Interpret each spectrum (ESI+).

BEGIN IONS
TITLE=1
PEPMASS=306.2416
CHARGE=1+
91.0535 67 C7H7+
92.0599 16
93.0676 8
109.0668 8
114.0385 9
119.0842 15
163.1080 11
166.0621 8
175.9303 10
205.1208 8 C13H17O2+
214.1787 100 C12H24NO2+ (C7H8 lost)
215.1787 14 C16H23+ (C3H9NO2 lost)
238.1671 10
306.2404 54 C19H32NO2+ precursor
END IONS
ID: Composition C19H32NO2+; not identified further. Estimated probability 0.91. It comes off at 2.3 min.

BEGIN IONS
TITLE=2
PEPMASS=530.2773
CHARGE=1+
126.0206 57
133.1012 12 C10H13+
145.1000 12 C11H13+
159.1164 15 C12H15+
197.1320 12 C15H17+
227.1437 13 C16H19O+
299.2377 18 C21H31O+
317.2460 11 C21H33O2+
337.2495 17
387.2506 100 C24H35O4+
388.2540 29
460.2481 19 C23H40O7S+•
462.2639 27
480.2723 11
END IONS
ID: Composition C26H44NO8S+; not identified further. Estimated probability 0.91. It comes off at 2.2 min.

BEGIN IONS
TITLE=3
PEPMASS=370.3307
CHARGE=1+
93.0691 5 C7H9+
95.0899 5
105.0680 3
109.1032 3
129.0529 3
133.0969 3
139.0400 3
198.1832 5
200.2003 23 C12H26NO+
201.2053 3
214.1810 10 C12H24NO2+
216.1955 17 C12H26NO2+
235.1679 4
370.3307 100 C22H44NO3+ precursor
END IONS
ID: Composition C22H44NO3+; not identified further. Estimated probability 0.92. It comes off at 2.4 min.

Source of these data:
Organism: Mus musculus
Instrument: impact
Genotype: ApoE knockout
Material: feces
Data set: ApoE-Knockout Mice Hypoxia Antibiotics
Tags: Fecal, Mouse, Hypoxia
